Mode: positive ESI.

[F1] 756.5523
60.0815 5 C3H10N+
86.0970 23 C5H12N+
125.0008 12 C2H6O4P+
184.0728 100 C5H15NO4P+
185.0772 3
301.0217 3
344.2629 2
Annotation: [M+H]+ of PC 34:3, C42H78NO8P (rule-based lipid annotation). Sum composition; the individual chains are not resolved.

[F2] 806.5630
60.0816 4 C3H10N+
86.0971 24 C5H12N+
124.9995 15 C2H6O4P+
184.0731 100 C5H15NO4P+
217.1903 4
245.1528 3
323.2639 2
341.2791 2
358.2812 10
359.2878 46
377.3003 5
Annotation: Lipid PC 38:6 (C46H80NO8P, [M+H]+); chains and positions are not fixed.

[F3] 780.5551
59.0496 4 C3H7O+
60.0815 6 C3H10N+
67.0549 4
70.0657 4
84.0817 3
86.0971 36 C5H12N+
89.0607 3
124.9995 14 C2H6O4P+
129.1018 3
146.9810 7
184.0733 100 C5H15NO4P+
185.0772 3
301.0441 6
597.4849 3
Annotation: Ion formula C44H79NO8P+; adduct and structure open.

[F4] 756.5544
60.0815 6 C3H10N+
70.0657 10 C4H8N+
72.0814 3
84.0817 9 C5H10N+
86.0971 31 C5H12N+
110.0708 5
124.9994 12 C2H6O4P+
129.1018 4
161.9699 3
184.0730 100 C5H15NO4P+
185.0772 3
217.0361 3
238.9252 3
301.0441 7
Annotation: [M+H]+ of PC 34:3, C42H78NO8P (rule-based lipid annotation). Only the total of carbons and double bonds is known.

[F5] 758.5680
60.0816 4 C3H10N+
86.0972 22 C5H12N+
124.9995 12 C2H6O4P+
184.0731 100 C5H15NO4P+
185.0771 4
Annotation: Lipid: PC 34:2 (C42H80NO8P, [M+H]+). Sum composition; the individual chains are not resolved.

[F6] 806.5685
60.0816 5 C3H10N+
86.0971 27 C5H12N+
124.9995 14 C2H6O4P+
184.0731 100 C5H15NO4P+
185.0775 3
359.2881 10
Annotation: PC 38:6, C46H80NO8P, [M+H]+; phosphatidylcholine by its class-specific fragments. Sum composition; the individual chains are not resolved.

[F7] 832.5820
60.0815 6 C3H10N+
70.0657 11 C4H8N+
71.0860 8 C5H11+
72.0814 5 C4H10N+
84.0817 4 C5H10N+
86.0969 27 C5H12N+
110.0721 4
120.0815 4
125.0002 16 C2H6O4P+
129.1034 4
179.9895 3
184.0727 100 C5H15NO4P+
185.0772 7
301.0441 11
Annotation: Lipid: PC 40:7 (C48H82NO8P, [M+H]+). Only the total of carbons and double bonds is known.

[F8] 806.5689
60.0816 5 C3H10N+
86.0971 24 C5H12N+
124.9995 13 C2H6O4P+
184.0731 100 C5H15NO4P+
185.0772 3
359.2881 3
Annotation: [M+H]+ of PC 38:6, C46H80NO8P (rule-based lipid annotation). Only the total of carbons and double bonds is known.

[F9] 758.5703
60.0816 4 C3H10N+
86.0971 22 C5H12N+
124.9994 13 C2H6O4P+
184.0731 100 C5H15NO4P+
185.0772 3
Annotation: PC 34:2, C42H80NO8P, [M+H]+; phosphatidylcholine by its class-specific fragments. Only the total of carbons and double bonds is known.

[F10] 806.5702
60.0816 6 C3H10N+
70.0657 3
71.0738 2
84.0817 2
86.0971 26 C5H12N+
104.1064 2
110.0708 2
124.9992 13 C2H6O4P+
129.1018 2
184.0731 100 C5H15NO4P+
358.2815 4
359.2881 20
377.2940 2
Annotation: Fragments are those of a phosphatidylcholine. Mass fits PC 38:6, C46H80NO8P, as [M+H]+.

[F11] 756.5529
60.0815 3
70.0657 4
84.0817 3
86.0969 26 C5H12N+
104.1076 2
124.9990 12 C2H6O4P+
129.1034 2
184.0728 100 C5H15NO4P+
301.0385 4
344.2608 7
360.2920 2
Annotation: [M+H]+ of PC 34:3, C42H78NO8P (rule-based lipid annotation). Only the total of carbons and double bonds is known.

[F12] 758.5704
60.0815 5 C3H10N+
86.0971 21 C5H12N+
124.9994 11 C2H6O4P+
184.0731 100 C5H15NO4P+
185.0773 3
Annotation: Fragments are those of a phosphatidylcholine. Mass fits PC 34:2, C42H80NO8P, as [M+H]+. Sum composition; the individual chains are not resolved.

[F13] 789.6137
57.0710 6
59.0501 7 C3H7O+
70.0657 6 C4H8N+
71.0866 9
86.0968 31 C5H12N+
125.0009 11 C2H6O4P+
129.1034 7
184.0727 100 C5H15NO4P+
301.0161 7
301.0497 13
358.2815 8
359.2874 64
360.2920 11
377.3019 8 C19H41N2O5+
Annotation: Ion formula probably C43H86N2O8P+.

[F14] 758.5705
60.0817 4 C3H10N+
70.0657 2
73.0475 3
84.0809 3
86.0971 23 C5H12N+
91.0579 2
124.9995 12 C2H6O4P+
184.0731 100 C5H15NO4P+
185.0772 2
299.0638 3
301.0329 2
Annotation: [M+H]+ of PC 34:2, C42H80NO8P (rule-based lipid annotation). Sum composition; the individual chains are not resolved.

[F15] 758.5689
60.0815 4 C3H10N+
86.0971 22 C5H12N+
124.9994 13 C2H6O4P+
184.0731 100 C5H15NO4P+
185.0771 3
Annotation: [M+H]+ of PC 34:2, C42H80NO8P (rule-based lipid annotation).

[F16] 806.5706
60.0815 4
70.0657 5 C4H8N+
84.0809 2
86.0972 24 C5H12N+
124.9996 12 C2H6O4P+
129.1018 2
184.0734 100 C5H15NO4P+
301.0161 3
301.0553 2
Annotation: Level 3: PC 38:6 | C46H80NO8P | [M+H]+.

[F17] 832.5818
59.0496 2
60.0815 4 C3H10N+
67.0549 3
71.0860 5 C5H11+
73.0475 2
74.9198 2
81.0704 4
86.0967 28 C5H12N+
95.0858 2
104.1076 3
125.0004 13 C2H6O4P+
184.0728 100 C5H15NO4P+
185.0772 4
301.0217 6
Annotation: Level 3: PC 40:7 | C48H82NO8P | [M+H]+. Only the total of carbons and double bonds is known.

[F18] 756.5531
60.0815 7 C3H10N+
70.0659 12 C4H8N+
72.0814 3
79.9054 2
84.0817 7 C5H10N+
86.0970 31 C5H12N+
110.0721 5
120.0801 3
124.9992 13 C2H6O4P+
129.1018 5
136.0758 3
184.0731 100 C5H15NO4P+
185.0772 3
301.0273 10
Annotation: Lipid: PC 34:3 (C42H78NO8P, [M+H]+). Only the total of carbons and double bonds is known.

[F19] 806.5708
60.0815 6 C3H10N+
70.0657 5 C4H8N+
71.0731 2
72.0814 3
84.0809 4
86.0971 25 C5H12N+
124.9993 13 C2H6O4P+
129.1018 3
184.0732 100 C5H15NO4P+
185.0772 3
301.0497 3
Annotation: Lipid: PC 38:6 (C46H80NO8P, [M+H]+).

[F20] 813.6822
84.0809 5 C5H10N+
86.0972 27 C5H12N+
124.9994 13 C2H6O4P+
133.0630 5
143.1716 4
184.0734 100 C5H15NO4P+
252.9844 4
291.7655 4
301.0329 18
753.0588 4
Annotation: Fragments are those of a sphingomyelin. Mass fits SM 42:2;O2, C47H93N2O6P, as [M+H]+. Sum composition; the individual chains are not resolved.

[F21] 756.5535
60.0816 4 C3H10N+
86.0971 21 C5H12N+
124.9994 11 C2H6O4P+
184.0731 100 C5H15NO4P+
Annotation: Level 3: PC 34:3 | C42H78NO8P | [M+H]+. Sum composition; the individual chains are not resolved.

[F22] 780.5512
60.0815 5 C3H10N+
70.0657 13 C4H8N+
72.0814 5 C4H10N+
81.0704 5 C6H9+
84.0817 6 C5H10N+
86.0971 41 C5H12N+
104.1064 5 C5H14NO+
124.9994 13 C2H6O4P+
129.1018 7
146.9810 12
184.0731 100 C5H15NO4P+
296.2956 4 C19H38NO+
301.0329 12
699.7421 5
Annotation: Ion formula C44H79NO8P+; adduct and structure open. Class: Glycerophospholipids.

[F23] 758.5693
60.0815 5 C3H10N+
86.0970 22 C5H12N+
124.9993 11 C2H6O4P+
184.0730 100 C5H15NO4P+
185.0774 3
Annotation: Fragments are those of a phosphatidylcholine. Mass fits PC 34:2, C42H80NO8P, as [M+H]+. Sum composition; the individual chains are not resolved.

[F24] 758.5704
60.0815 4 C3H10N+
86.0971 24 C5H12N+
124.9995 11 C2H6O4P+
184.0731 100 C5H15NO4P+
185.0768 3
299.0626 2
301.0385 2
Annotation: PC 34:2, C42H80NO8P, [M+H]+; phosphatidylcholine by its class-specific fragments. Only the total of carbons and double bonds is known.

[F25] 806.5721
60.0815 5 C3H10N+
70.0657 5 C4H8N+
84.0445 3
84.0809 5 C5H10N+
86.0971 31 C5H12N+
104.1076 2
120.0801 2
124.9996 15 C2H6O4P+
129.1018 3
184.0732 100 C5H15NO4P+
185.0772 2
301.0217 5
301.0609 4
Annotation: phosphatidylcholine; PC 38:6; C46H80NO8P; [M+H]+.

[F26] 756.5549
60.0815 6 C3H10N+
70.0657 7 C4H8N+
72.0814 3
84.0453 2
84.0809 3
86.0970 30 C5H12N+
98.9851 2
104.1076 3
124.9995 13 C2H6O4P+
129.1018 3
184.0731 100 C5H15NO4P+
185.0772 2
301.0441 6
Annotation: Lipid: PC 34:3 (C42H78NO8P, [M+H]+). Sum composition; the individual chains are not resolved.

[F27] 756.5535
60.0817 5 C3H10N+
70.0657 2
86.0972 23 C5H12N+
124.9994 12 C2H6O4P+
184.0731 100 C5H15NO4P+
301.0329 3
Annotation: [M+H]+ of PC 34:3, C42H78NO8P (rule-based lipid annotation). Sum composition; the individual chains are not resolved.

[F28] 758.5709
60.0815 4 C3H10N+
86.0971 22 C5H12N+
124.9995 11 C2H6O4P+
184.0731 100 C5H15NO4P+
185.0774 3
Annotation: Lipid: PC 34:2 (C42H80NO8P, [M+H]+). Sum composition; the individual chains are not resolved.

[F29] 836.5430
67.0551 68 C5H7+
71.0862 56 C5H11+
79.0543 65 C6H7+
81.0705 72 C6H9+
85.1015 43 C6H13+
86.0973 44 C5H12N+
91.0543 80 C7H7+
93.0700 38 C7H9+
95.0859 65 C7H11+
105.0702 46 C8H9+
117.0698 33 C9H9+
119.0848 32 C9H11+
184.0736 100 C5H15NO4P+
301.0329 35 C8H14O10P+
Annotation: Likely formula C46H78NO10P ([M+H]+, ion C46H79NO10P+). Class: Glycerophospholipids.

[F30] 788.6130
57.0705 9 C4H9+
59.0501 7 C3H7O+
60.0815 4 C3H10N+
69.0704 4 C5H9+
70.0657 5 C4H8N+
71.0860 12 C5H11+
81.0704 8 C6H9+
86.0969 26 C5H12N+
95.0858 8 C7H11+
104.1064 4
125.0005 15 C2H6O4P+
184.0726 100 C5H15NO4P+
301.0217 11
359.2883 6
Annotation: [M+H]+ of PC 36:1, C44H86NO8P (rule-based lipid annotation). Only the total of carbons and double bonds is known.

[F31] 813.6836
60.0820 3
70.0657 4
72.0814 4
83.0859 3
84.0809 5 C5H10N+
86.0971 28 C5H12N+
89.0598 3
95.0858 4
124.9994 11 C2H6O4P+
129.1018 3
175.2208 3
184.0731 100 C5H15NO4P+
301.0441 4
797.0228 3
Annotation: Lipid: SM 42:2;O2 (C47H93N2O6P, [M+H]+). Only the total of carbons and double bonds is known.

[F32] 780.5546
58.9086 4
60.0815 6 C3H10N+
70.0657 20 C4H8N+
72.0814 6 C4H10N+
84.0809 15 C5H10N+
86.0968 38 C5H12N+
110.0721 7
120.0815 8
124.9994 13 C2H6O4P+
129.1018 10
146.9830 10
182.0128 5
184.0730 100 C5H15NO4P+
301.0329 13
Annotation: Likely formula C44H78NO8P ([M+H]+, ion C44H79NO8P+). Class: Glycerophospholipids.

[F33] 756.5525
60.0815 4 C3H10N+
70.0657 11 C4H8N+
72.0814 6 C4H10N+
84.0445 4
84.0809 8 C5H10N+
86.0972 34 C5H12N+
110.0708 6
120.0801 3
124.9994 9 C2H6O4P+
129.1018 9
184.0734 100 C5H15NO4P+
185.0772 4
301.0273 10
301.0609 4
Annotation: [M+H]+ of PC 34:3, C42H78NO8P (rule-based lipid annotation). Sum composition; the individual chains are not resolved.

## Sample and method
Species named by the depositors: Rattus norvegicus
Acquired on: Thermo Q Exactive HF-X Orbitrap
Method: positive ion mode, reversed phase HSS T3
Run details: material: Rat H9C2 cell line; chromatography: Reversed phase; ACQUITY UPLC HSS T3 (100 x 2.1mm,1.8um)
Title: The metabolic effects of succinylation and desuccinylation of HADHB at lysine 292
